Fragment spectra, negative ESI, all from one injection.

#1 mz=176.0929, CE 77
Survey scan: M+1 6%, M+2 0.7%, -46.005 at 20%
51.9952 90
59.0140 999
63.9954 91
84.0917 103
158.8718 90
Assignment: Composition C7H14NO4-; not identified further. Estimated probability 0.95. RT 361 s.
Peaks: 59.0140 C2H3O2-

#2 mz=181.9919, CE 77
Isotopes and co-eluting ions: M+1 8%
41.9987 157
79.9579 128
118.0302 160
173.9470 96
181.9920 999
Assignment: C7H4NO3S-; most likely C7H5NO3S as [M-H]-. No structure assigned. Estimated probability 0.97. RT 101 s.
Peaks: 41.9987 CNO-; 118.0302 C7H4NO- (loss of O2S); 181.9920 C7H4NO3S- precursor
Structure candidates for C7H5NO3S [M-H]-, most likely first: 0.39 Saccharin, O=C1NS(=O)(=O)c2ccccc21; 0.07 4-cyanobenzenesulfonic acid, N#Cc1ccc(S(=O)(=O)O)cc1; 0.54 none of these

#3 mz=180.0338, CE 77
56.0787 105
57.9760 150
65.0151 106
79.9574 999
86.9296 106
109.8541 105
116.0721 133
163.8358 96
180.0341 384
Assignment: C5H10NO4S-; most likely C5H11NO4S as [M-H]-. No structure assigned. Estimated probability 0.95. RT 108 s.
Peaks: 57.9760 CNS-; 116.0721 C5H10NO2- (loss of O2S); 180.0341 C5H10NO4S- precursor
Structure candidates for C5H11NO4S [M-H]-, most likely first: 0.16 diethylamino(oxo)methanesulfonic acid, CCN(CC)C(=O)S(=O)(=O)O; 0.08 CC(C)C(N)C(=O)S(=O)(=O)O (in silico); 0.07 Acamprosate, CC(=O)NCCCS(=O)(=O)O; 0.69 none of these

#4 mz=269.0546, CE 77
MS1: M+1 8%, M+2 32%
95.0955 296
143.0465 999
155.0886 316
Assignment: Composition C8H14ClN2O6-; not identified further. This ion alone may not settle the call. Estimated probability 0.94. RT 353 s.
Peaks: 143.0465 C5H7N2O3-

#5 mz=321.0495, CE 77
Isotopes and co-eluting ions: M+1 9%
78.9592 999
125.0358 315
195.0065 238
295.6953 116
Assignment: Composition C10H14N2O8P-; not identified further. Class: Pyrimidine nucleotides. Estimated probability 1.00. RT 620 s.
Peaks: 78.9592 O3P-; 125.0358 C5H5N2O2-; 195.0065 C5H8O6P-

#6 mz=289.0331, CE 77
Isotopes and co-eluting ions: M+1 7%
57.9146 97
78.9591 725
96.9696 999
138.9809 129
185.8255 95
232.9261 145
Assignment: C7H14O10P-; most likely C7H15O10P as [M-H]-. No structure assigned. Class: Organooxygen compounds. Estimated probability 0.96. RT 783 s.
Peaks: 78.9591 O3P-; 96.9696 H2O4P-; 138.9809 C2H4O5P-
Structure candidates for C7H15O10P [M-H]-, most likely first: 0.29 O=C(C(O)C(O)CO)C(O)C(O)COP(=O)(O)O; 0.09 O=P(O)(O)OCC1(O)OC(CO)C(O)C(O)C1O; 0.06 glycero-manno-heptose 7-phosphate, O=P(O)(O)OCC(O)C1OC(O)C(O)C(O)C1O; 0.04 glycero-manno-heptose 1-phosphate, O=P(O)(O)OC1OC(C(O)CO)C(O)C(O)C1O; 0.52 none of these

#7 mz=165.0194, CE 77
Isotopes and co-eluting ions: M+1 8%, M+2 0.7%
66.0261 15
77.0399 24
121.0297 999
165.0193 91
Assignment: C8H5O4-; most likely C8H6O4 as [M-H]-. No structure assigned. Estimated probability 0.95. RT 409 s.
Peaks: 121.0297 C7H5O2- (loss of CO2); 165.0193 C8H5O4- precursor
Structure candidates for C8H6O4 [M-H]-, most likely first: 0.30 Terephthalic acid, O=C(O)c1ccc(C(=O)O)cc1; 0.70 none of these

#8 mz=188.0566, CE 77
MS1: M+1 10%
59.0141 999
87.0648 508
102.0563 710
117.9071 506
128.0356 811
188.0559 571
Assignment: Composition C7H10NO5-; not identified further. Estimated probability 1.00. RT 709 s.
Peaks: 59.0141 C2H3O2-; 102.0563 C4H8NO2- (loss of C3H2O3); 128.0356 C5H6NO3- (loss of C2H4O2); 188.0559 C7H10NO5- precursor

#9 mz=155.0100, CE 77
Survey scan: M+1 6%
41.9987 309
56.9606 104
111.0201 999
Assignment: C5H3N2O4-; most likely C5H4N2O4 as [M-H]-. No structure assigned. Estimated probability 0.97. RT 339 s.
Peaks: 41.9987 CNO-; 111.0201 C4H3N2O2- (loss of CO2)
Structure candidates for C5H4N2O4 [M-H]-, most likely first: 0.36 Orotic acid, O=C(O)c1cc(O)nc(O)n1; 0.06 1H-pyrazole-3,5-dicarboxylic acid, O=C(O)c1cc(C(=O)O)[nH]n1; 0.04 2,4-dihydroxypyrimidine-5-carboxylic acid, O=C(O)c1c[nH]c(=O)[nH]c1=O; 0.54 none of these

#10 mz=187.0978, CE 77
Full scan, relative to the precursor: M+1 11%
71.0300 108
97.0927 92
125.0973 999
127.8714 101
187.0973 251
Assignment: C9H15O4-; most likely C9H16O4 as [M-H]-. No structure assigned. Estimated probability 0.90. RT 471 s.
Peaks: 125.0973 C8H13O- (loss of CH2O3); 187.0973 C9H15O4- precursor
Structure candidates for C9H16O4 [M-H]-, most likely first: 0.48 Azelaic acid, O=C(O)CCCCCCCC(=O)O; 0.52 none of these

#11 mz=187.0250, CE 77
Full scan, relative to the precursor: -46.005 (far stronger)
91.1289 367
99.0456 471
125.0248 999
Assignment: Composition C7H7O6-; not identified further. Estimated probability 0.98. RT 677 s.
Peaks: 99.0456 C5H7O2- (loss of C2O4); 125.0248 C6H5O3- (loss of CH2O3)

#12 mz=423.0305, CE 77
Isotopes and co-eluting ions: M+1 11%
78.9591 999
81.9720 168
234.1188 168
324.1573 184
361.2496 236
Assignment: Thiamine pyrophosphate, Cc1ncc(C[n+]2csc(CCOP(=O)([O-])OP(=O)(O)O)c2C)c(N)n1; C12H18N4O7P2S, [M-H]-. No standard was run. Estimated probability 0.96. RT 794 s.
Peaks: 78.9591 O3P- metaphosphate
Structure candidates for C12H18N4O7P2S [M-H]-, most likely first: 0.96 Thiamine pyrophosphate, Cc1ncc(C[n+]2csc(CCOP(=O)([O-])OP(=O)(O)O)c2C)c(N)n1; 0.04 none of these

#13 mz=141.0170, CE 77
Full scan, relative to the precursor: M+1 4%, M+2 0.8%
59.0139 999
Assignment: Composition C4H6NaO4-; not identified further. This ion alone may not settle the call. Estimated probability 0.91. RT 965 s.
Peaks: 59.0139 C2H3O2- (loss of C2H3NaO2)

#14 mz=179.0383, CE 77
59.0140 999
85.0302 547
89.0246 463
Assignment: C6H11O4S-; most likely C6H12O4S as [M-H]-. No structure assigned. Estimated probability 0.90. RT 598 s.
Peaks: 59.0140 C2H3O2-; 85.0302 C4H5O2- (loss of C2H6O2S); 89.0246 C3H5O3- (loss of C3H6OS)
Structure candidates for C6H12O4S [M-H]-, most likely first: 0.14 CC(O)(C=S)C(O)C(O)CO; 0.04 5-(2-sulfanylethyl)oxolane-2,3,4-triol, OC1OC(CCS)C(O)C1O; 0.82 none of these

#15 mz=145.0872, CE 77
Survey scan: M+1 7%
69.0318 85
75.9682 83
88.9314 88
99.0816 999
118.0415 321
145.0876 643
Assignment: Composition C7H13O3-; not identified further. Estimated probability 0.99. RT 107 s.
Peaks: 99.0816 C6H11O- (loss of CH2O2); 145.0876 C7H13O3- precursor

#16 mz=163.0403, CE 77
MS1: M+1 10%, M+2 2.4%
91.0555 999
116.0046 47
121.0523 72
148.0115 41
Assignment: C9H7O3-; most likely C9H8O3 as [M-H]-. No structure assigned. Estimated probability 0.94. RT 100 s.
Peaks: 91.0555 C7H7- (loss of C2O3)
Structure candidates for C9H8O3 [M-H]-, most likely first: 0.36 Phenylpyruvic acid, O=C(O)C(=O)Cc1ccccc1; 0.64 none of these

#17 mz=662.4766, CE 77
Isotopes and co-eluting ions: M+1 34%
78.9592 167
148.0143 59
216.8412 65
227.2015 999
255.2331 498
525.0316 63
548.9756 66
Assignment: C35H69NO8P-; most likely C35H70NO8P as [M-H]-. No structure assigned. Class: Glycerophospholipids. Estimated probability 0.97. RT 199 s.
Peaks: 78.9592 O3P-; 227.2015 C14H27O2-; 255.2331 C16H31O2-

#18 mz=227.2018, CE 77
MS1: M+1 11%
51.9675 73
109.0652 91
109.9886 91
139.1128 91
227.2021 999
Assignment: Composition C14H27O2-; not identified further. May be an in-source fragment. Estimated probability 0.96. RT 105 s.
Peaks: 109.0652 C7H9O-; 139.1128 C9H15O- (loss of C5H12O); 227.2021 C14H27O2- precursor

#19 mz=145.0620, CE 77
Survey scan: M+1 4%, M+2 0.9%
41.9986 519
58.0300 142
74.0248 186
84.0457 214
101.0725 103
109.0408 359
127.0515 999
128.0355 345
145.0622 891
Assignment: Composition C5H9N2O3-; not identified further. Class: Carboxylic acids and derivatives. Estimated probability 1.00. RT 592 s.
Peaks: 41.9986 CNO-; 58.0300 C2H4NO- (loss of C3H5NO2); 74.0248 C2H4NO2- (loss of C3H5NO); 84.0457 C4H6NO- (loss of CH3NO2); 101.0725 C4H9N2O- (loss of CO2); 109.0408 C5H5N2O- (loss of 2 H2O); 127.0515 C5H7N2O2- (loss of H2O); 128.0355 C5H6NO3- (loss of NH3); 145.0622 C5H9N2O3- precursor

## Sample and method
MS platform: Thermo Orbitrap Exploris 240
Sample: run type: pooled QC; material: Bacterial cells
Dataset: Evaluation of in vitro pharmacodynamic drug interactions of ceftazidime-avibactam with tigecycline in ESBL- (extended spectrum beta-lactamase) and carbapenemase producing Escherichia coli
